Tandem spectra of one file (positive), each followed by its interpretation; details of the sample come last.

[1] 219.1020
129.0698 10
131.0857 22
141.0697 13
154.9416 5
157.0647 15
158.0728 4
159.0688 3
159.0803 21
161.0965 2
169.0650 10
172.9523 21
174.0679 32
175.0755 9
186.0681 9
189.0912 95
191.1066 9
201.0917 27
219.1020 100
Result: The ion is C13H15O3+. Retention time: 140 s.
Peak formulas, by exact mass: 129.0698: C10H9+ (C3H6O3 lost); 131.0857: C10H11+ (C3H4O3 lost); 141.0697: C11H9+ (C2H6O3 lost); 157.0647: C11H9O+ (C2H6O2 lost); 159.0803: C11H11O+ (C2H4O2 lost); 169.0650: C12H9O+ (CH6O2 lost); 174.0679: C11H10O2+•; 175.0755: C11H11O2+ (C2H4O lost); 189.0912: C12H13O2+ (CH2O lost); 191.1066: C12H15O2+ (CO lost); 201.0917: C13H13O2+ (H2O lost); 219.1020: precursor

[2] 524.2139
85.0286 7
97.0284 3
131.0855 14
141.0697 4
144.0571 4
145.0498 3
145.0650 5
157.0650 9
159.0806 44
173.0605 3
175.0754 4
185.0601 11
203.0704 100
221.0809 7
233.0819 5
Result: Likely formula C25H30O11 ([M+NH4]+, ion C25H34NO11+). Retention time: 145 s.
Peak formulas, by exact mass: 85.0286: C4H5O2+; 131.0855: C10H11+; 141.0697: C11H9+; 145.0650: C10H9O+; 157.0650: C11H9O+; 159.0806: C11H11O+; 185.0601: C12H9O2+; 203.0704: C12H11O3+; 221.0809: C12H13O4+; 233.0819: C13H13O4+

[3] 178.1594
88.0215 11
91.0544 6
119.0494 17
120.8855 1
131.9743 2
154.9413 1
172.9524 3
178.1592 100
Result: No annotation. Retention time: 152 s.

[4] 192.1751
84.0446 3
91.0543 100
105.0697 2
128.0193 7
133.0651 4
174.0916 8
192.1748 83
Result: The ion is C13H22N+. Retention time: 152 s.
Peak formulas, by exact mass: 91.0543: C7H7+; 192.1748: precursor

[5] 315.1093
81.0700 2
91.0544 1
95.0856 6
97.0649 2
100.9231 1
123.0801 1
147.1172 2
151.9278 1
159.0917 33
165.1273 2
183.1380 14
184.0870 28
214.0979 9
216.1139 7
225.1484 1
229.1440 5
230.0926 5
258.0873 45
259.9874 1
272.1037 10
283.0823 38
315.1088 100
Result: Likely formula C15H14N4O4 ([M+H]+, ion C15H15N4O4+). Retention time: 157 s.
Peak formulas, by exact mass: 81.0700: C6H9+; 95.0856: C7H11+; 97.0649: C6H9O+; 159.0917: C10H11N2+; 184.0870: C11H10N3+; 214.0979: C12H12N3O+; 216.1139: C12H14N3O+ (C3HNO3 lost); 230.0926: C12H12N3O2+ (C3H3NO2 lost); 258.0873: C13H12N3O3+ (C2H3NO lost); 272.1037: C14H14N3O3+ (HNCO lost); 283.0823: C14H11N4O3+ (CH4O lost); 315.1088: precursor

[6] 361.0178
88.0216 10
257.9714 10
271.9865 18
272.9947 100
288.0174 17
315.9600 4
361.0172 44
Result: Not annotated. Retention time: 161 s.

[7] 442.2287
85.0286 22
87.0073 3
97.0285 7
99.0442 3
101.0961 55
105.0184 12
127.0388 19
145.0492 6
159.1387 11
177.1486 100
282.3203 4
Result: Likely formula C18H32O11 ([M+NH4]+, ion C18H36NO11+). Retention time: 165 s.
Peak formulas, by exact mass: 85.0286: C4H5O2+; 97.0285: C5H5O2+; 101.0961: C6H13O+; 105.0184: C3H5O4+; 127.0388: C6H7O3+; 145.0492: C6H9O4+; 159.1387: C9H19O2+; 177.1486: C9H21O3+

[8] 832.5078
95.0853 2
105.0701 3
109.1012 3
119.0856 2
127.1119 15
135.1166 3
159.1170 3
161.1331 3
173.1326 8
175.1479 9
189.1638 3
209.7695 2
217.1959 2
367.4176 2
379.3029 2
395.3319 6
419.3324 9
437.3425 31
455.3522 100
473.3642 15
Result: Likely formula C42H70O15 ([M+NH4]+, ion C42H74NO15+). Class: Steroids and steroid derivatives. Retention time: 167 s.
Peak formulas, by exact mass: 127.1119: C8H15O+; 173.1326: C13H17+; 175.1479: C13H19+; 395.3319: C28H43O+; 419.3324: C30H43O+; 437.3425: C30H45O2+; 455.3522: C30H47O3+; 473.3642: C30H49O4+

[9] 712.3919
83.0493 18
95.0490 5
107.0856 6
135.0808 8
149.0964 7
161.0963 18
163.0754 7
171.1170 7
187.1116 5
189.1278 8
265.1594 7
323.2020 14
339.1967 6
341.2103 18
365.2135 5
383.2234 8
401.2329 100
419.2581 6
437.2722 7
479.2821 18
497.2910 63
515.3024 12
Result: Likely formula C36H54O13 ([M+NH4]+, ion C36H58NO13+). Retention time: 167 s.
Peak formulas, by exact mass: 83.0493: C5H7O+; 95.0490: C6H7O+; 107.0856: C8H11+; 135.0808: C9H11O+; 149.0964: C10H13O+; 161.0963: C11H13O+; 163.0754: C10H11O2+; 171.1170: C13H15+; 187.1116: C13H15O+; 189.1278: C13H17O+; 265.1594: C19H21O+; 323.2020: C22H27O2+; 339.1967: C22H27O3+; 341.2103: C22H29O3+; 383.2234: C24H31O4+; 401.2329: C24H33O5+; 515.3024: C30H43O7+

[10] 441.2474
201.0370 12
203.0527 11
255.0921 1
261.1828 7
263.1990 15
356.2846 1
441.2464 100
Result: Likely formula C21H38O8 ([M+Na]+, ion C21H38NaO8+). Retention time: 168 s.
Peak formulas, by exact mass: 201.0370: C6H10NaO6+; 203.0527: C6H12NaO6+; 261.1828: C15H26NaO2+; 263.1990: C15H28NaO2+; 441.2464: precursor

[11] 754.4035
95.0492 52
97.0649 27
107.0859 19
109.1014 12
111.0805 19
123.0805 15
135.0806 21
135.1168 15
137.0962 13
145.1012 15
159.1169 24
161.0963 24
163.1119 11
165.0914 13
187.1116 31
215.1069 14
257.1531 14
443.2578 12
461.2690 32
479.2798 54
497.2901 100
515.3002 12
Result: Best ion formula, uncertain: C38H60NO14+. Retention time: 169 s.
Peak formulas, by exact mass: 95.0492: C6H7O+; 97.0649: C6H9O+; 107.0859: C8H11+; 109.1014: C8H13+; 111.0805: C7H11O+; 123.0805: C8H11O+; 135.0806: C9H11O+; 135.1168: C10H15+; 137.0962: C9H13O+; 145.1012: C11H13+; 159.1169: C12H15+; 161.0963: C11H13O+; 163.1119: C11H15O+; 165.0914: C10H13O2+; 187.1116: C13H15O+; 215.1069: C14H15O2+; 257.1531: C17H21O2+; 497.2901: C30H41O6+; 515.3002: C30H43O7+

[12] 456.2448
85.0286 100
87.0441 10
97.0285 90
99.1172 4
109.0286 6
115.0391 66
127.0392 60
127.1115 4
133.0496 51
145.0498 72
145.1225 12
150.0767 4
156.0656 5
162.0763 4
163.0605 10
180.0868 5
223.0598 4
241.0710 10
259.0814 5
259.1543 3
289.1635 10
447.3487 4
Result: Likely formula C19H34O11 ([M+NH4]+, ion C19H38NO11+). Retention time: 170 s.
Peak formulas, by exact mass: 85.0286: C4H5O2+; 87.0441: C4H7O2+; 97.0285: C5H5O2+; 109.0286: C6H5O2+; 115.0391: C5H7O3+; 127.0392: C6H7O3+; 127.1115: C8H15O+; 133.0496: C5H9O4+; 145.0498: C6H9O4+; 145.1225: C8H17O2+; 150.0767: C5H12NO4+; 156.0656: C7H10NO3+; 163.0605: C6H11O5+; 180.0868: C6H14NO5+; 223.0598: C11H11O5+; 241.0710: C11H13O6+; 289.1635: C14H25O6+

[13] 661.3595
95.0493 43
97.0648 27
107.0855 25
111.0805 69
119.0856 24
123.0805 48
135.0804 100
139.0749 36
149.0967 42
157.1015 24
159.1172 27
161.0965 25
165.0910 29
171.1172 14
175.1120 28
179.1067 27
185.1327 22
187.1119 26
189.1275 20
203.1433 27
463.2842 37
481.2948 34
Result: The ion is C36H53O11+. Retention time: 172 s.
Peak formulas, by exact mass: 95.0493: C6H7O+; 97.0648: C6H9O+; 107.0855: C8H11+; 111.0805: C7H11O+; 119.0856: C9H11+; 123.0805: C8H11O+; 135.0804: C9H11O+; 139.0749: C8H11O2+; 149.0967: C10H13O+; 157.1015: C12H13+; 159.1172: C12H15+; 161.0965: C11H13O+; 165.0910: C10H13O2+; 171.1172: C13H15+; 175.1120: C12H15O+; 179.1067: C11H15O2+; 185.1327: C14H17+; 187.1119: C13H15O+; 189.1275: C13H17O+; 203.1433: C14H19O+; 463.2842: C30H39O4+; 481.2948: C30H41O5+

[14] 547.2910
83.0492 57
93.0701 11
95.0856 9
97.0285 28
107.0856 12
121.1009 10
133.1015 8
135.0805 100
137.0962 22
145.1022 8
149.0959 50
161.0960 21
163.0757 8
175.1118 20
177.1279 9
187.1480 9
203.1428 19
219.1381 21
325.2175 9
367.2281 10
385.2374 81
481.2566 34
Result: The ion is C30H43O9+. Retention time: 173 s.
Peak formulas, by exact mass: 83.0492: C5H7O+; 93.0701: C7H9+; 95.0856: C7H11+; 97.0285: C5H5O2+; 107.0856: C8H11+; 121.1009: C9H13+; 133.1015: C10H13+; 135.0805: C9H11O+; 137.0962: C9H13O+; 145.1022: C11H13+; 149.0959: C10H13O+; 161.0960: C11H13O+; 163.0757: C10H11O2+; 175.1118: C12H15O+; 177.1279: C12H17O+; 187.1480: C14H19+; 203.1428: C14H19O+; 219.1381: C14H19O2+; 325.2175: C22H29O2+; 367.2281: C24H31O3+; 385.2374: C24H33O4+; 481.2566: C29H37O6+ (CH6O3 lost)

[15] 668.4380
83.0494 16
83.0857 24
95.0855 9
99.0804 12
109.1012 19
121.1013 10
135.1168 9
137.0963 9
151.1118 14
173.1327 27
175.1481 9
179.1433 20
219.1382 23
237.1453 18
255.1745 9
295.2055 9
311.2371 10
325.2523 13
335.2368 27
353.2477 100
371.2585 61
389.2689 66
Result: Likely formula C36H58O10 ([M+NH4]+, ion C36H62NO10+). Class: Steroids and steroid derivatives. Retention time: 179 s.
Peak formulas, by exact mass: 83.0494: C5H7O+; 83.0857: C6H11+; 95.0855: C7H11+; 99.0804: C6H11O+; 109.1012: C8H13+; 121.1013: C9H13+; 135.1168: C10H15+; 137.0963: C9H13O+; 151.1118: C10H15O+; 173.1327: C13H17+; 175.1481: C13H19+; 179.1433: C12H19O+; 219.1382: C14H19O2+; 255.1745: C18H23O+; 295.2055: C21H27O+; 311.2371: C22H31O+; 325.2523: C23H33O+; 335.2368: C24H31O+; 353.2477: C24H33O2+; 371.2585: C24H35O3+; 389.2689: C24H37O4+

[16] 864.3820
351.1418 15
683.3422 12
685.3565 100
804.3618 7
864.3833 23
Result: No confident match or formula. Retention time: 180 s.

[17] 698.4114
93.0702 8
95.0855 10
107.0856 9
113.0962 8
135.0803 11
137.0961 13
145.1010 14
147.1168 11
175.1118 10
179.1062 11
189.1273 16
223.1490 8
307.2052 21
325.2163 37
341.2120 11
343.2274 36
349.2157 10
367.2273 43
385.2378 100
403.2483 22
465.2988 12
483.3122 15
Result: Likely formula C36H56O12 ([M+NH4]+, ion C36H60NO12+). Retention time: 184 s.
Peak formulas, by exact mass: 93.0702: C7H9+; 95.0855: C7H11+; 107.0856: C8H11+; 113.0962: C7H13O+; 135.0803: C9H11O+; 137.0961: C9H13O+; 145.1010: C11H13+; 147.1168: C11H15+; 175.1118: C12H15O+; 179.1062: C11H15O2+; 189.1273: C13H17O+; 223.1490: C17H19+; 307.2052: C22H27O+; 325.2163: C22H29O2+; 341.2120: C22H29O3+; 343.2274: C22H31O3+; 349.2157: C24H29O2+; 367.2273: C24H31O3+; 385.2378: C24H33O4+; 403.2483: C24H35O5+
Structure candidates for C36H56O12 [M+NH4]+, most likely first: CC(C)(O)C=CC(O)C(C)(O)C1C(O)CC2(C)C3CC=C4C(CC(OC5OC(CO)C(O)C(O)C5O)C(=O)C4(C)C)C3(C)C(=O)CC12C (in silico), p=0.11; CC1(C)C(=O)C(OC2OC(CO)C(O)C(O)C2O)CC2C1=CCC1C2(C)C(=O)CC2(C)C(C3(C)OC(C(C)(C)O)CC3O)C(O)CC12C, p=0.06; CC(=CC1CC(C)(O)C2C(CC3(C)C4C(O)C=C5C(CC(OC6OC(CO)C(O)C(O)C6O)C(O)C5(C)C)C4(C)C(=O)CC23C)O1)CO, p=0.04; none of these, p=0.79

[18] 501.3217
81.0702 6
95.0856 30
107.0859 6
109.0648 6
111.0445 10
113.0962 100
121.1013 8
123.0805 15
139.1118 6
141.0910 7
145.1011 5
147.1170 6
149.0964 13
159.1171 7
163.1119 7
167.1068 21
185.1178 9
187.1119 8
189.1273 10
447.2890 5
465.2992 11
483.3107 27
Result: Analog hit: Cucurbitacin IIb | CC(C)(O)CCC(=O)C(C)(O)C1C(O)CC2(C)C3CC=C4C(CC(O)C(O)C4(C)C)C3(C)C(=O)CC12C | [M+H-H2O]+ | delta -2.0157 | -H2. That gives C30H45O6+. The scaffold is a hypothesis. Retention time: 191 s.
Peak formulas, by exact mass: 95.0856: C7H11+; 107.0859: C8H11+; 109.0648: C7H9O+; 111.0445: C6H7O2+; 113.0962: C7H13O+; 121.1013: C9H13+; 123.0805: C8H11O+; 139.1118: C9H15O+; 141.0910: C8H13O2+; 149.0964: C10H13O+; 159.1171: C12H15+; 163.1119: C11H15O+; 167.1068: C10H15O2+; 185.1178: C10H17O3+; 187.1119: C13H15O+; 189.1273: C13H17O+; 447.2890: C30H39O3+ (3 H2O lost); 465.2992: C30H41O4+ (2 H2O lost); 483.3107: C30H43O5+ (H2O lost)

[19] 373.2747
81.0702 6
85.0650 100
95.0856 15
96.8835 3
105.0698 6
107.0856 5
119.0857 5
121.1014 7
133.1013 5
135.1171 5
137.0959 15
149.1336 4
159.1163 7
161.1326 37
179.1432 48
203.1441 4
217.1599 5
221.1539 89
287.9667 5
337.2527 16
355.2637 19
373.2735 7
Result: The ion is C24H37O3+. Retention time: 191 s.
Peak formulas, by exact mass: 81.0702: C6H9+; 85.0650: C5H9O+; 95.0856: C7H11+; 105.0698: C8H9+; 107.0856: C8H11+; 119.0857: C9H11+; 121.1014: C9H13+; 133.1013: C10H13+; 135.1171: C10H15+; 137.0959: C9H13O+; 159.1163: C12H15+; 161.1326: C12H17+; 179.1432: C12H19O+; 221.1539: C14H21O2+; 337.2527: C24H33O+ (2 H2O lost); 355.2637: C24H35O2+ (H2O lost); 373.2735: precursor

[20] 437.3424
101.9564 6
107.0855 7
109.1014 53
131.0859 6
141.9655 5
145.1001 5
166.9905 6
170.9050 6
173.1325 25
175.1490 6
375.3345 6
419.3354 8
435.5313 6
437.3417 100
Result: The ion is C30H45O2+. Retention time: 191 s.
Peak formulas, by exact mass: 107.0855: C8H11+; 109.1014: C8H13+; 131.0859: C10H11+; 173.1325: C13H17+; 175.1490: C13H19+; 437.3417: precursor

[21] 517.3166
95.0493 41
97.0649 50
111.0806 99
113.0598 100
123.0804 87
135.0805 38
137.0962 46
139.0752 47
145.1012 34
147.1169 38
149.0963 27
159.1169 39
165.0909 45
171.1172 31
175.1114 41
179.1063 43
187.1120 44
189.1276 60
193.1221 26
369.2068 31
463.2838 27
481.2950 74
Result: Likely formula C30H44O7 ([M+H]+, ion C30H45O7+). Retention time: 192 s.
Peak formulas, by exact mass: 95.0493: C6H7O+; 97.0649: C6H9O+; 111.0806: C7H11O+; 113.0598: C6H9O2+; 123.0804: C8H11O+; 135.0805: C9H11O+; 137.0962: C9H13O+; 139.0752: C8H11O2+; 145.1012: C11H13+; 147.1169: C11H15+; 149.0963: C10H13O+; 159.1169: C12H15+; 165.0909: C10H13O2+; 171.1172: C13H15+; 175.1114: C12H15O+; 179.1063: C11H15O2+; 187.1120: C13H15O+; 189.1276: C13H17O+; 193.1221: C12H17O2+; 369.2068: C23H29O4+; 463.2838: C30H39O4+ (3 H2O lost); 481.2950: C30H41O5+ (2 H2O lost)
Structure candidates for C30H44O7 [M+H]+, most likely first: Cucurbitacin D, CC(C)(O)C=CC(=O)C(C)(O)C1C(O)CC2(C)C3CC=C4C(CC(O)C(=O)C4(C)C)C3(C)C(=O)CC12C, p=0.14; none of these, p=0.86

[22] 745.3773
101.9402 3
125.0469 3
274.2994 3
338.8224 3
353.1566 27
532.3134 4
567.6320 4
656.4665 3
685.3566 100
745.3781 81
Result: The ion is C38H58NaO13+. Retention time: 202 s.
Peak formulas, by exact mass: 353.1566: C16H26NaO7+; 685.3566: C36H54NaO11+ (C2H4O2 lost); 745.3781: precursor
Structure candidates for C38H58O13 [M+Na]+, most likely first: Arvenin II, CC(=O)OC(C)(C)CCC(=O)C(C)(O)C1C(O)CC2(C)C3CC=C4C(CC(OC5OC(CO)C(O)C(O)C5O)C(=O)C4(C)C)C3(C)C(=O)CC12C, p=0.17; CC(=O)OC(C)(C)C=CC(=O)C(C)(O)C1C(O)CC2(C)C3CC=C4C(CC(OC5OC(CO)C(O)C(O)C5O)C(O)C4(C)C)C3(C)C(=O)CC12C, p=0.12; none of these, p=0.71

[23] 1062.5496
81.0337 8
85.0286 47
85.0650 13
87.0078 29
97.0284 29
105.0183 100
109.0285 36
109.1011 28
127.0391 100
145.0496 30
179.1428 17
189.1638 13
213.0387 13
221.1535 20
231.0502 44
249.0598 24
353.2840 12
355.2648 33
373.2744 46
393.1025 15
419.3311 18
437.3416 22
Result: Likely formula C51H80O22 ([M+NH4]+, ion C51H84NO22+). Retention time: 213 s.
Peak formulas, by exact mass: 81.0337: C5H5O+; 85.0286: C4H5O2+; 85.0650: C5H9O+; 87.0078: C3H3O3+; 97.0284: C5H5O2+; 105.0183: C3H5O4+; 109.0285: C6H5O2+; 109.1011: C8H13+; 127.0391: C6H7O3+; 145.0496: C6H9O4+; 179.1428: C12H19O+; 189.1638: C14H21+; 213.0387: C9H9O6+; 221.1535: C14H21O2+; 231.0502: C9H11O7+; 249.0598: C9H13O8+; 353.2840: C25H37O+; 355.2648: C24H35O2+; 373.2744: C24H37O3+; 393.1025: C15H21O12+; 419.3311: C30H43O+; 437.3416: C30H45O2+

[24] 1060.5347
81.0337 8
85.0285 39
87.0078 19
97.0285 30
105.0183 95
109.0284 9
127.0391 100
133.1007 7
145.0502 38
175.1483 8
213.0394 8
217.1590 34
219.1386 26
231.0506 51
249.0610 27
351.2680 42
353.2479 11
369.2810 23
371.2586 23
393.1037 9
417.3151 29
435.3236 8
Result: Likely formula C51H78O22 ([M+NH4]+, ion C51H82NO22+). Retention time: 216 s.
Peak formulas, by exact mass: 81.0337: C5H5O+; 85.0285: C4H5O2+; 87.0078: C3H3O3+; 97.0285: C5H5O2+; 105.0183: C3H5O4+; 109.0284: C6H5O2+; 127.0391: C6H7O3+; 133.1007: C10H13+; 145.0502: C6H9O4+; 175.1483: C13H19+; 213.0394: C9H9O6+; 217.1590: C15H21O+; 219.1386: C14H19O2+; 231.0506: C9H11O7+; 249.0610: C9H13O8+; 351.2680: C25H35O+; 353.2479: C24H33O2+; 371.2586: C24H35O3+; 393.1037: C15H21O12+; 417.3151: C30H41O+

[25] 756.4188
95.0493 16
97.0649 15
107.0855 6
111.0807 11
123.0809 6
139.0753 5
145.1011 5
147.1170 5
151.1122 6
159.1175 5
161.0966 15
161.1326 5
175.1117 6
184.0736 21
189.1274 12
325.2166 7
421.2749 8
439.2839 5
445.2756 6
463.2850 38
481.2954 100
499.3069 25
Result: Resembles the [M+NH4]+ spectrum of Cucurbitacin B 2-O-beta-D-glucoside (CC(=O)OC(C)(C)C=CC(=O)C(C)(O)C1C(O)CC2(C)C3CC=C4C(CC(OC5OC(CO)C(O)C(O)C5O)C(=O)C4(C)C)C3(C)C(=O)CC12C, m/z 738.4059); the precursor differs by +H2O. That gives C38H62NO14+. The scaffold is a hypothesis. Retention time: 217 s.
Peak formulas, by exact mass: 95.0493: C6H7O+; 97.0649: C6H9O+; 107.0855: C8H11+; 111.0807: C7H11O+; 123.0809: C8H11O+; 139.0753: C8H11O2+; 145.1011: C11H13+; 147.1170: C11H15+; 151.1122: C10H15O+; 159.1175: C12H15+; 161.0966: C11H13O+; 161.1326: C12H17+; 175.1117: C12H15O+; 189.1274: C13H17O+; 325.2166: C22H29O2+; 439.2839: C28H39O4+; 499.3069: C30H43O6+

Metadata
Organism: Cucumis melo and Bacillus subtilis
Acquired on: Q Exactive
Preparation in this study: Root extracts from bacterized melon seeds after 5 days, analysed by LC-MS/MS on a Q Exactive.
Time: 5 days
Strain: FZB42
Material: seed root
Setting: root position: mitad
Title: Bacterized roots 3
Accession: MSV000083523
